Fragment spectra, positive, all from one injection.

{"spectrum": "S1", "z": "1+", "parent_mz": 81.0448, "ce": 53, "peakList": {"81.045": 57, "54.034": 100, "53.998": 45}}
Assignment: Likely formula C4H4N2 ([M+H]+, ion C4H5N2+). Observed at 115 s.
Peak formulas, by exact mass: 54.034 = C3H4N+ (HCN lost) | 81.045 = precursor
Candidates for C4H4N2 [M+H]+, with the chance of each: Pyrimidine, c1cncnc1: 0.30 | Pyrazine, c1cnccn1: 0.17 | Succinonitrile, N#CCCC#N: 0.09 | Pyridazine, c1ccnnc1: 0.08 | cyclobut-3-ene-1,2-diimine, N=c1ccc1=N: 0.06 | other: 0.30

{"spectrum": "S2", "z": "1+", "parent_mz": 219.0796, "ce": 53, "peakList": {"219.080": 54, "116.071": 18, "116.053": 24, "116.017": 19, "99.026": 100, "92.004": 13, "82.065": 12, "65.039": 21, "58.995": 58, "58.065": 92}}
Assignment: Likely formula C8H14N2O3S ([M+H]+, ion C8H15N2O3S+). Class: Carboxylic acids and derivatives. Observed at 116 s.
Peak formulas, by exact mass: 58.065 = C3H8N+ | 58.995 = C2H3S+ | 65.039 = C5H5+ | 82.065 = C5H8N+ | 99.026 = C5H7S+ | 116.017 = C4H6NOS+ | 116.053 = C5H10NS+ | 116.071 = C5H10NO2+ | 219.080 = precursor
Candidates for C8H14N2O3S [M+H]+, with the chance of each: CC1(C)NC(C(=O)NCC(=O)O)CS1 (in silico): 0.18 | CCC1NC(C(=O)NCC(=O)O)CS1 (in silico): 0.04 | other: 0.78

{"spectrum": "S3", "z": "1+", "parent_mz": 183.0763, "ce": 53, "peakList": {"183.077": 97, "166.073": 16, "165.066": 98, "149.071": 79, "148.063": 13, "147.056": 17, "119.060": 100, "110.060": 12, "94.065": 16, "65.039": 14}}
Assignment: Likely formula C8H10N2O3 ([M+H]+, ion C8H11N2O3+). Observed at 122 s.
Peak formulas, by exact mass: 65.039 = C5H5+ | 94.065 = C6H8N+ (C2H3NO3 lost) | 110.060 = C6H8NO+ (C2H3NO2 lost) | 119.060 = C7H7N2+ (CH2O2 + H2O lost) | 147.056 = C8H7N2O+ (2 H2O lost) | 148.063 = C8H8N2O+• | 165.066 = C8H9N2O2+ (H2O lost) | 166.073 = C8H10N2O2+• | 183.077 = precursor
Candidates for C8H10N2O3 [M+H]+, with the chance of each: Cc1ncc(CO)c(C=NO)c1O: 0.39 | Cc1c(CO)cnc(C=NO)c1O: 0.08 | other: 0.53

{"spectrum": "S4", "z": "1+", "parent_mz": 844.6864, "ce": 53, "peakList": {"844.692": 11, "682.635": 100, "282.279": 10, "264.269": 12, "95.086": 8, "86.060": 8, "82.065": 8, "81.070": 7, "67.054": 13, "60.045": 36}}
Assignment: Ion formula C48H94NO10+; adduct and structure open. Observed at 122 s.
Peak formulas, by exact mass: 60.045 = C2H6NO+ | 67.054 = C5H7+ | 81.070 = C6H9+ | 82.065 = C5H8N+ | 86.060 = C4H8NO+ | 95.086 = C7H11+ | 264.269 = C18H34N+ | 282.279 = C18H36NO+ | 682.635 = C42H84NO5+ | 844.692 = precursor

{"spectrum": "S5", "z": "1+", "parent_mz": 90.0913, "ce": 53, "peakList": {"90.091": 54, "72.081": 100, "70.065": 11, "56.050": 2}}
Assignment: Likely formula C4H11NO ([M+H]+, ion C4H12NO+). Observed at 125 s.
Peak formulas, by exact mass: 72.081 = C4H10N+ (H2O lost) | 90.091 = precursor
Candidates for C4H11NO [M+H]+, with the chance of each: Dimethylethanolamine, CN(C)CCO: 0.21 | other: 0.79

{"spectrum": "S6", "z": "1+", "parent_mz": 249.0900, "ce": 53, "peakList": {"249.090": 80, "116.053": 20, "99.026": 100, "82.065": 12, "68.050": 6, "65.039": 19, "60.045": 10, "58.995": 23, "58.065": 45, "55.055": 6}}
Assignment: Likely formula C9H16N2O4S ([M+H]+, ion C9H17N2O4S+). Observed at 125 s.
Peak formulas, by exact mass: 55.055 = C4H7+ | 58.065 = C3H8N+ | 58.995 = C2H3S+ | 60.045 = C2H6NO+ | 65.039 = C5H5+ | 68.050 = C4H6N+ | 82.065 = C5H8N+ | 99.026 = C5H7S+ | 116.053 = C5H10NS+ | 249.090 = precursor
Candidates for C9H16N2O4S [M+H]+, with the chance of each: CC1(C)NC(C(=O)NC(CO)C(=O)O)CS1 (in silico): 0.19 | other: 0.81

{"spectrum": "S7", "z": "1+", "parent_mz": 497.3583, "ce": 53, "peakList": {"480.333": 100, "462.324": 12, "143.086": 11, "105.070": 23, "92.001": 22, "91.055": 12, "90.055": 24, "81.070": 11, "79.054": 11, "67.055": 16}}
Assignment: Likely formula C27H45NO6 ([M+NH4]+, ion C27H49N2O6+). Observed at 125 s.
Peak formulas, by exact mass: 67.055 = C5H7+ | 79.054 = C6H7+ | 81.070 = C6H9+ | 90.055 = C3H8NO2+ | 91.055 = C7H7+ | 92.001 = C4N2O+• | 105.070 = C8H9+ | 143.086 = C11H11+ | 480.333 = C27H46NO6+ (NH3 lost)

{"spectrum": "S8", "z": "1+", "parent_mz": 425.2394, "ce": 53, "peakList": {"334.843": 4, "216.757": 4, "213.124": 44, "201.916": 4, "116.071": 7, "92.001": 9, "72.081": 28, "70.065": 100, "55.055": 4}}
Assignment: Likely formula C20H32N4O6 ([M+H]+, ion C20H33N4O6+). Observed at 125 s.
Peak formulas, by exact mass: 55.055 = C4H7+ | 70.065 = C4H8N+ | 72.081 = C4H10N+ | 116.071 = C5H10NO2+ | 213.124 = C10H17N2O3+
Candidates for C20H32N4O6 [M+H]+, with the chance of each: CC(=O)NC(C)C(=O)NC(C(=O)N1CCCC1C(=O)N1CCCC1C(=O)O)C(C)C (in silico): 0.17 | other: 0.83

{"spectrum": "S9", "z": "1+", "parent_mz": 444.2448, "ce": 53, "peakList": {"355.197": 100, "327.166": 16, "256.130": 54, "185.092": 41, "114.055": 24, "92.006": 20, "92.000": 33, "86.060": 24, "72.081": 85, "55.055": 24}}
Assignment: Likely formula C19H33N5O7 ([M+H]+, ion C19H34N5O7+). Observed at 126 s.
Peak formulas, by exact mass: 55.055 = C4H7+ | 72.081 = C4H10N+ | 86.060 = C4H8NO+ | 92.000 = C4N2O+• | 114.055 = C5H8NO2+ | 185.092 = C8H13N2O3+ | 256.130 = C11H18N3O4+ | 327.166 = C14H23N4O5+ | 355.197 = C16H27N4O5+ (C3H7NO2 lost)
Candidates for C19H33N5O7 [M+H]+, with the chance of each: CC(=O)NC(C)C(=O)NC(C)C(=O)NC(C)C(=O)NC(C(=O)NC(C)C(=O)O)C(C)C (in silico): 0.13 | other: 0.87

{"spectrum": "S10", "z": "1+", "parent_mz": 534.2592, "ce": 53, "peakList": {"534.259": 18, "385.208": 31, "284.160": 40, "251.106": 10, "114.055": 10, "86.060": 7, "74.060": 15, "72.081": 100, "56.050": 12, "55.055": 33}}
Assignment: Likely formula C22H39N5O8S ([M+H]+, ion C22H40N5O8S+). Class: Carboxylic acids and derivatives. Observed at 128 s.
Peak formulas, by exact mass: 55.055 = C4H7+ | 56.050 = C3H6N+ | 72.081 = C4H10N+ | 74.060 = C3H8NO+ | 86.060 = C4H8NO+ | 114.055 = C5H8NO2+ | 251.106 = C9H19N2O4S+ | 284.160 = C13H22N3O4+ | 385.208 = C17H29N4O6+ | 534.259 = precursor

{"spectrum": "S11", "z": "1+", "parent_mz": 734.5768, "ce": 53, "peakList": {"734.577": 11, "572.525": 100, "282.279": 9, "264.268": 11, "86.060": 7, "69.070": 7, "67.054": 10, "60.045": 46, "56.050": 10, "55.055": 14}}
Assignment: Likely formula C40H79NO10 ([M+H]+, ion C40H80NO10+). Observed at 132 s.
Peak formulas, by exact mass: 55.055 = C4H7+ | 56.050 = C3H6N+ | 60.045 = C2H6NO+ | 67.054 = C5H7+ | 69.070 = C5H9+ | 86.060 = C4H8NO+ | 282.279 = C18H36NO+ | 572.525 = C34H70NO5+ | 734.577 = precursor

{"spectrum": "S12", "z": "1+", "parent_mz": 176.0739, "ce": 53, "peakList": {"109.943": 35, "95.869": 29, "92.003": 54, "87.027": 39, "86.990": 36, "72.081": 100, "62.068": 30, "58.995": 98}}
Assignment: Likely formula C7H13NO2S ([M+H]+, ion C7H14NO2S+). Observed at 135 s.
Peak formulas, by exact mass: 58.995 = C2H3S+ | 72.081 = C4H10N+ | 86.990 = C3H3OS+ (C4H11NO lost) | 87.027 = C4H7S+ (C3H7NO2 lost)
Candidates for C7H13NO2S [M+H]+, with the chance of each: 2-propyl-1,3-thiazolidine-4-carboxylic acid, CCCC1NC(C(=O)O)CS1: 0.09 | 2-propan-2-yl-1,3-thiazolidine-4-carboxylic acid, CC(C)C1NC(C(=O)O)CS1: 0.07 | other: 0.84

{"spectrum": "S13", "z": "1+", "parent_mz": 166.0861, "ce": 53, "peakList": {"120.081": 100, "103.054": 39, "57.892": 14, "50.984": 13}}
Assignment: Likely formula C9H11NO2 ([M+H]+, ion C9H12NO2+). Observed at 136 s.
Peak formulas, by exact mass: 103.054 = C8H7+ (CH5NO2 lost) | 120.081 = C8H10N+ (CH2O2 lost)
Candidates for C9H11NO2 [M+H]+, with the chance of each: Phenylalanine, NC(Cc1ccccc1)C(=O)O: 0.34 | other: 0.66

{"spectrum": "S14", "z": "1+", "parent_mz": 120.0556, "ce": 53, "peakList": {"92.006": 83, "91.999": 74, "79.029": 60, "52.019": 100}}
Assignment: Ion formula C6H6N3+; adduct and structure open. Observed at 136 s.
Peak formulas, by exact mass: 52.019 = C3H2N+ (C3H4N2 lost) | 79.029 = C4H3N2+ (C2H3N lost)

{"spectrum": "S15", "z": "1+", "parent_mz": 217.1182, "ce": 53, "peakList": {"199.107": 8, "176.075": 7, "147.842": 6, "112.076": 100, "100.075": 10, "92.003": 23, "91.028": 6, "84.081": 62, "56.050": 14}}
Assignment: Likely formula C9H16N2O4 ([M+H]+, ion C9H17N2O4+). Observed at 139 s.
Peak formulas, by exact mass: 56.050 = C3H6N+ | 84.081 = C5H10N+ | 91.028 = C5H3N2+ | 100.075 = C5H10NO+ | 112.076 = C6H10NO+ | 199.107 = C9H15N2O3+ (H2O lost)
Candidates for C9H16N2O4 [M+H]+, with the chance of each: 2-acetamido-6-formamidohexanoic acid, CC(=O)NC(CCCCNC=O)C(=O)O (in silico): 0.15 | 2,5-Bis(acetylamino)pentanoic acid, CC(=O)NCCCC(NC(C)=O)C(=O)O: 0.03 | 6-acetamido-2-formamidohexanoic acid, CC(=O)NCCCCC(NC=O)C(=O)O: 0.03 | other: 0.79

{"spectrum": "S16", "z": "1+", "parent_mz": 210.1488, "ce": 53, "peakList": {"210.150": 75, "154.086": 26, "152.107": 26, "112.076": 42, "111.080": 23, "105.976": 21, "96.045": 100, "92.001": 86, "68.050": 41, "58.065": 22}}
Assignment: Ion formula C12H20NO2+; adduct and structure open. Observed at 145 s.
Peak formulas, by exact mass: 58.065 = C3H8N+ | 68.050 = C4H6N+ | 96.045 = C5H6NO+ | 111.080 = C7H11O+ (C5H9NO lost) | 112.076 = C6H10NO+ (C6H10O lost) | 152.107 = C9H14NO+ (C3H6O lost) | 154.086 = C8H12NO2+ (C4H8 lost) | 210.150 = precursor

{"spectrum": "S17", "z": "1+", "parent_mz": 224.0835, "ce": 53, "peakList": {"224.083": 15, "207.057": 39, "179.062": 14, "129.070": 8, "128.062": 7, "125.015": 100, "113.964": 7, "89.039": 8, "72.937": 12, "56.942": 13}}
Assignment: Ion formula C12H15ClNO+; adduct and structure open. Observed at 151 s.
Peak formulas, by exact mass: 89.039 = C7H5+ | 125.015 = C7H6Cl+ (C5H9NO lost) | 129.070 = C10H9+ (C2H6ClNO lost) | 179.062 = C11H12Cl+ (CH3NO lost) | 207.057 = C12H12ClO+ (NH3 lost) | 224.083 = precursor

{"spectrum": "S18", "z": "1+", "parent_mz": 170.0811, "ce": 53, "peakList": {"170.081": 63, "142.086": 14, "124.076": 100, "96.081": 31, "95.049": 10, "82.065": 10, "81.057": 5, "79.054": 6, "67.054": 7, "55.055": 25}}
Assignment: Ion formula C8H12NO3+; adduct and structure open. Observed at 155 s.
Peak formulas, by exact mass: 55.055 = C4H7+ | 67.054 = C5H7+ | 79.054 = C6H7+ (C2H5NO3 lost) | 82.065 = C5H8N+ (C3H4O3 lost) | 95.049 = C6H7O+ (C2H5NO2 lost) | 96.081 = C6H10N+ (C2H2O3 lost) | 124.076 = C7H10NO+ (CH2O2 lost) | 142.086 = C7H12NO2+ (CO lost) | 170.081 = precursor

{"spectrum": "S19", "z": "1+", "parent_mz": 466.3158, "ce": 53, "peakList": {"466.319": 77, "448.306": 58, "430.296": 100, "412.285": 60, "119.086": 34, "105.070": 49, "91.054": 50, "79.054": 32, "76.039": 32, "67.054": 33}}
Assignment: Level 3: C26H43NO6 | [M+H]+ | glycocholic acid or isomer | CC(CCC(=O)NCC(=O)O)C1CCC2C3C(O)CC4CC(O)CCC4(C)C3CC(O)C12C. Observed at 162 s.
Peak formulas, by exact mass: 67.054 = C5H7+ | 76.039 = C2H6NO2+ | 79.054 = C6H7+ | 91.054 = C7H7+ | 105.070 = C8H9+ | 119.086 = C9H11+ | 412.285 = C26H38NO3+ (3 H2O lost) | 430.296 = C26H40NO4+ (2 H2O lost) | 448.306 = C26H42NO5+ (H2O lost) | 466.319 = precursor

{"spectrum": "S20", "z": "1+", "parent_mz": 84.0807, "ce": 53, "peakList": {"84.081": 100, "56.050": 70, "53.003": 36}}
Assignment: Ion formula C5H10N+; adduct and structure open. Observed at 167 s.
Peak formulas, by exact mass: 56.050 = C3H6N+ (C2H4 lost) | 84.081 = precursor
Candidates for C5H11NO [M+H-H2O]+, with the chance of each: Isovaleramide, CC(C)CC(N)=O: 0.20 | N-Butylformamide, CCCCNC=O: 0.05 | other: 0.75

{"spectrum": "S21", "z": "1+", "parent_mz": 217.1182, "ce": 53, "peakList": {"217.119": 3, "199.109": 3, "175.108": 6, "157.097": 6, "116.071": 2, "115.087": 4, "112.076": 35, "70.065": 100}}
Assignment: Tentative: 2,5-Bis(acetylamino)pentanoic acid (C9H16N2O4, [M+H]+), C(=O)(O)C(CCCNC(C)=O)NC(C)=O, or a close isomer. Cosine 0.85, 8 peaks. Observed at 168 s.
Peak formulas, by exact mass: 70.065 = C4H8N+ | 112.076 = C6H10NO+ | 115.087 = C5H11N2O+ | 116.071 = C5H10NO2+ | 157.097 = C7H13N2O2+ (C2H4O2 lost) | 175.108 = C7H15N2O3+ (C2H2O lost) | 199.109 = C9H15N2O3+ (H2O lost) | 217.119 = precursor

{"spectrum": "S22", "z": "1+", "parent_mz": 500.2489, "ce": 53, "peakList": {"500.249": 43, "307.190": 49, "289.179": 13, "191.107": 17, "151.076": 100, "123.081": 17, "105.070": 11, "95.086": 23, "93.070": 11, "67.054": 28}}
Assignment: Likely formula C24H34O10 ([M+NH4]+, ion C24H38NO10+). Observed at 174 s.
Peak formulas, by exact mass: 67.054 = C5H7+ | 93.070 = C7H9+ | 95.086 = C7H11+ | 105.070 = C8H9+ | 123.081 = C8H11O+ | 151.076 = C9H11O2+ | 191.107 = C12H15O2+ | 289.179 = C18H25O3+ | 307.190 = C18H27O4+ | 500.249 = precursor

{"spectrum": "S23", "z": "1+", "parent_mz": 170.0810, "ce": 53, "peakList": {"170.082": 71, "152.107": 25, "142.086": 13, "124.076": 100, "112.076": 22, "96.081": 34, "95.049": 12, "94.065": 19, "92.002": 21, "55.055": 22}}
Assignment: Ion formula C8H12NO3+; adduct and structure open. Observed at 177 s.
Peak formulas, by exact mass: 55.055 = C4H7+ | 94.065 = C6H8N+ (C2H4O3 lost) | 95.049 = C6H7O+ (C2H5NO2 lost) | 96.081 = C6H10N+ (C2H2O3 lost) | 112.076 = C6H10NO+ (C2H2O2 lost) | 124.076 = C7H10NO+ (CH2O2 lost) | 142.086 = C7H12NO2+ (CO lost) | 170.082 = precursor

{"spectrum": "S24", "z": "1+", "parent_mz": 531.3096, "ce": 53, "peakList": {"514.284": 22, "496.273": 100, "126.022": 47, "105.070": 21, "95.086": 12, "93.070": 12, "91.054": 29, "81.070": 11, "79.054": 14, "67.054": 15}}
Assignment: Best ion formula, uncertain: C26H47N2O7S+. Another ion of the same compound would help confirm this. Observed at 177 s.
Peak formulas, by exact mass: 67.054 = C5H7+ | 79.054 = C6H7+ | 81.070 = C6H9+ | 91.054 = C7H7+ | 93.070 = C7H9+ | 95.086 = C7H11+ | 105.070 = C8H9+ | 126.022 = C2H8NO3S+ | 496.273 = C26H42NO6S+ (H2O + NH3 lost) | 514.284 = C26H44NO7S+ (NH3 lost)

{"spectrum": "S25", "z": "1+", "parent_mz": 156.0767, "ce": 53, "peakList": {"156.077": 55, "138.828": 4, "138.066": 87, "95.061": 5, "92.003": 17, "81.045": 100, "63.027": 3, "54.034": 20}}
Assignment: Likely formula C6H9N3O2 ([M+H]+, ion C6H10N3O2+). Observed at 178 s.
Peak formulas, by exact mass: 54.034 = C3H4N+ | 81.045 = C4H5N2+ (C2H5NO2 lost) | 95.061 = C5H7N2+ (CH3NO2 lost) | 138.066 = C6H8N3O+ (H2O lost) | 156.077 = precursor
Candidates for C6H9N3O2 [M+H]+, with the chance of each: Bacimethrin, COc1ncc(CO)c(N)n1: 0.23 | other: 0.77

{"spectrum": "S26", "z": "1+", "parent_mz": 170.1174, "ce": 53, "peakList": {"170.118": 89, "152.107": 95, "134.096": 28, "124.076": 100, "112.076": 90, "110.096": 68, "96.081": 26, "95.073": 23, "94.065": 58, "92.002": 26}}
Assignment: Ion formula C9H16NO2+; adduct and structure open. Observed at 181 s.
Peak formulas, by exact mass: 94.065 = C6H8N+ (C3H8O2 lost) | 96.081 = C6H10N+ (C3H6O2 lost) | 110.096 = C7H12N+ (C2H4O2 lost) | 112.076 = C6H10NO+ (C3H6O lost) | 124.076 = C7H10NO+ (C2H6O lost) | 134.096 = C9H12N+ (2 H2O lost) | 152.107 = C9H14NO+ (H2O lost) | 170.118 = precursor

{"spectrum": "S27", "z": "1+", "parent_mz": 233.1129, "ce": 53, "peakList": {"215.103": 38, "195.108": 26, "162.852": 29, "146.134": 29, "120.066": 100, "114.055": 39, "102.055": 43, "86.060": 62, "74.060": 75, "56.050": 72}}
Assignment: Likely formula C9H16N2O5 ([M+H]+, ion C9H17N2O5+). Observed at 181 s.
Peak formulas, by exact mass: 56.050 = C3H6N+ | 74.060 = C3H8NO+ | 86.060 = C4H8NO+ | 102.055 = C4H8NO2+ | 114.055 = C5H8NO2+ | 120.066 = C4H10NO3+ | 215.103 = C9H15N2O4+ (H2O lost)
Candidates for C9H16N2O5 [M+H]+, with the chance of each: 2-[[(2S)-2-acetamidopropanoyl]amino]-3-hydroxybutanoic acid, CC(=O)NC(C)C(=O)NC(C(=O)O)C(C)O (in silico): 0.14 | 2-(2-acetamidopropanoylamino)-4-hydroxybutanoic acid, CC(=O)NC(C)C(=O)NC(CCO)C(=O)O: 0.06 | other: 0.80

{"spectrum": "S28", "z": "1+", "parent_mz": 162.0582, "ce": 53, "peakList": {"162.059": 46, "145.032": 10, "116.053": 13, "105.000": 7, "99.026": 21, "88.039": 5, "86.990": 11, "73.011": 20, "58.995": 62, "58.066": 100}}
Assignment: Likely formula C6H11NO2S ([M+H]+, ion C6H12NO2S+). Observed at 184 s.
Peak formulas, by exact mass: 58.066 = C3H8N+ | 58.995 = C2H3S+ | 73.011 = C3H5S+ (C3H7NO2 lost) | 86.990 = C3H3OS+ (C3H9NO lost) | 88.039 = C3H6NO2+ (C3H6S lost) | 99.026 = C5H7S+ (CH5NO2 lost) | 105.000 = C3H5O2S+ (C3H7N lost) | 116.053 = C5H10NS+ (CH2O2 lost) | 145.032 = C6H9O2S+ (NH3 lost) | 162.059 = precursor
Candidates for C6H11NO2S [M+H]+, with the chance of each: CC1(C)NC(C(=O)O)CS1: 0.29 | 2-ethyl-1,3-thiazolidine-4-carboxylic acid, CCC1NC(C(=O)O)CS1: 0.24 | 6-methylthiomorpholine-3-carboxylic acid, CC1CNC(C(=O)O)CS1: 0.04 | other: 0.43

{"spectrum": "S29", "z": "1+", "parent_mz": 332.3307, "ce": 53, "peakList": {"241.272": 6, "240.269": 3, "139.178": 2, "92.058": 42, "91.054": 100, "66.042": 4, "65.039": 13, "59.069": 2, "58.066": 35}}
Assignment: Benzyl-dimethyl-tetradecylammonium, CCCCCCCCCCCCCC[N+](C)(C)Cc1ccccc1 or a close isomer (C23H42N, [M]+). Observed at 184 s.
Peak formulas, by exact mass: 58.066 = C3H8N+ | 65.039 = C5H5+ | 91.054 = C7H7+
Candidates for C23H42N [M]+, with the chance of each: Benzyl-dimethyl-tetradecylammonium, CCCCCCCCCCCCCC[N+](C)(C)Cc1ccccc1: 0.95 | other: 0.05

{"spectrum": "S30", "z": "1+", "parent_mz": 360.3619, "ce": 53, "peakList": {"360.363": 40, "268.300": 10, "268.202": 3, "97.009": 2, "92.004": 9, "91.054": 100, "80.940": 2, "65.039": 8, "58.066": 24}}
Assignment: Cetalkonium, CCCCCCCCCCCCCCCC[N+](C)(C)Cc1ccccc1 or a close isomer (C25H46N, [M]+). Observed at 188 s.
Peak formulas, by exact mass: 58.066 = C3H8N+ | 65.039 = C5H5+ | 91.054 = C7H7+ | 268.300 = C18H38N+ (C7H8 lost) | 360.363 = precursor
Candidates for C25H46N [M]+, with the chance of each: Cetalkonium, CCCCCCCCCCCCCCCC[N+](C)(C)Cc1ccccc1: 0.95 | other: 0.05

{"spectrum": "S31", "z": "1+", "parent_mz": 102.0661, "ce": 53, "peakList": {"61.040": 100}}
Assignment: Ion formula C3H8N3O+; adduct and structure open. Observed at 194 s.

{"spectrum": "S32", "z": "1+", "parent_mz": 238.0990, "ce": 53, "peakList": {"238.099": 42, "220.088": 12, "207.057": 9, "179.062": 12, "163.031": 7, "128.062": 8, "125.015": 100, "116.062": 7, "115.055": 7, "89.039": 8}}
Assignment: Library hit: Ketamine; C13H16ClNO; [M+H]+; N(C)C1(c2ccccc2Cl)CCCCC1=O. Observed at 197 s.
Peak formulas, by exact mass: 115.055 = C9H7+ | 125.015 = C7H6Cl+ chlorobenzyl | 163.031 = C10H8Cl+ (C3H9NO lost) | 179.062 = C11H12Cl+ (C2H5NO lost) | 207.057 = C12H12ClO+ (CH5N lost) | 220.088 = C13H15ClN+ (H2O lost) | 238.099 = precursor

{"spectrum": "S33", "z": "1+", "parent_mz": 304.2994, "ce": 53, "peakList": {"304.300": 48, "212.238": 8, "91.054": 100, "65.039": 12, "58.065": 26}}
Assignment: Benzododecinium, CCCCCCCCCCCC[N+](C)(C)Cc1ccccc1 or a close isomer (C21H38N, [M]+). Class: Benzene and substituted derivatives. Observed at 203 s.
Peak formulas, by exact mass: 58.065 = C3H8N+ | 65.039 = C5H5+ | 91.054 = C7H7+ | 212.238 = C14H30N+ (C7H8 lost) | 304.300 = precursor
Candidates for C21H38N [M]+, with the chance of each: Benzododecinium, CCCCCCCCCCCC[N+](C)(C)Cc1ccccc1: 0.97 | other: 0.03

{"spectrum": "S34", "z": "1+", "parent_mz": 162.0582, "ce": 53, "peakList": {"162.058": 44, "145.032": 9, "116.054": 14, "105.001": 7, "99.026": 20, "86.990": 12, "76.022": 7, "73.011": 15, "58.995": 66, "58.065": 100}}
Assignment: Likely formula C6H11NO2S ([M+H]+, ion C6H12NO2S+). Observed at 207 s.
Peak formulas, by exact mass: 58.065 = C3H8N+ | 58.995 = C2H3S+ | 73.011 = C3H5S+ (C3H7NO2 lost) | 76.022 = C2H6NS+ (C4H6O2 lost) | 86.990 = C3H3OS+ (C3H9NO lost) | 99.026 = C5H7S+ (CH5NO2 lost) | 105.001 = C3H5O2S+ (C3H7N lost) | 116.054 = C5H10NS+ (CH2O2 lost) | 145.032 = C6H9O2S+ (NH3 lost) | 162.058 = precursor
Candidates for C6H11NO2S [M+H]+, with the chance of each: CC1(C)NC(C(=O)O)CS1: 0.29 | 2-ethyl-1,3-thiazolidine-4-carboxylic acid, CCC1NC(C(=O)O)CS1: 0.24 | 6-methylthiomorpholine-3-carboxylic acid, CC1CNC(C(=O)O)CS1: 0.04 | other: 0.43

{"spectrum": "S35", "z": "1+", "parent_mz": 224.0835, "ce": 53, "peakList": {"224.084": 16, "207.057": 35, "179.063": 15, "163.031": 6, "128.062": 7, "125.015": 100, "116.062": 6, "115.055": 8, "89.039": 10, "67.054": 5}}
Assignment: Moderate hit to Norketamine, NC1(c2ccccc2Cl)CCCCC1=O; C12H14ClNO as [M+H]+. The formula is firmer than the structure. Observed at 207 s.
Peak formulas, by exact mass: 67.054 = C5H7+ | 115.055 = C9H7+ | 125.015 = C7H6Cl+ (C5H9NO lost) | 163.031 = C10H8Cl+ (C2H7NO lost) | 179.063 = C11H12Cl+ (CH3NO lost) | 207.057 = C12H12ClO+ (NH3 lost) | 224.084 = precursor

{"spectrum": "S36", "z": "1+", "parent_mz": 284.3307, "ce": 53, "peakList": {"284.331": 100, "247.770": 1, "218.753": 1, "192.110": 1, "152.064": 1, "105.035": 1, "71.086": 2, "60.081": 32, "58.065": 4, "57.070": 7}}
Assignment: Likely formula C19H42N ([M]+, ion C19H42N+). Class: Organonitrogen compounds. Observed at 210 s.
Peak formulas, by exact mass: 57.070 = C4H9+ | 58.065 = C3H8N+ | 60.081 = C3H10N+ | 71.086 = C5H11+ | 284.331 = precursor
Candidates for C19H42N [M]+, with the chance of each: cetrimonium, CCCCCCCCCCCCCCCC[N+](C)(C)C: 0.17 | other: 0.83

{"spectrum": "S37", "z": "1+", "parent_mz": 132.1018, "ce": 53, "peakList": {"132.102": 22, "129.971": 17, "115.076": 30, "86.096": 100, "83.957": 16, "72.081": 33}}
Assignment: Likely formula C6H13NO2 ([M+H]+, ion C6H14NO2+). Class: Carboxylic acids and derivatives. Observed at 210 s.
Peak formulas, by exact mass: 72.081 = C4H10N+ (C2H4O2 lost) | 86.096 = C5H12N+ (CH2O2 lost) | 115.076 = C6H11O2+ (NH3 lost) | 132.102 = precursor

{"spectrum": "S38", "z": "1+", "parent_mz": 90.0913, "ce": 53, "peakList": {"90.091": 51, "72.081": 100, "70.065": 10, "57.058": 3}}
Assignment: Ion formula C4H12NO+; adduct and structure open. Class: Organonitrogen compounds. Possibly formed in the source. Observed at 216 s.
Peak formulas, by exact mass: 72.081 = C4H10N+ (H2O lost) | 90.091 = precursor

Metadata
MS platform: Thermo Q Exactive Orbitrap
Run type: pooled QC
This injection: chromatography: HILIC; Merck SeQuant ZIC-HILIC (150 x 2.1 mm, 5 µm); material: Duodenum; sample source: Quality Control; treatment group: Quality Control
Dataset: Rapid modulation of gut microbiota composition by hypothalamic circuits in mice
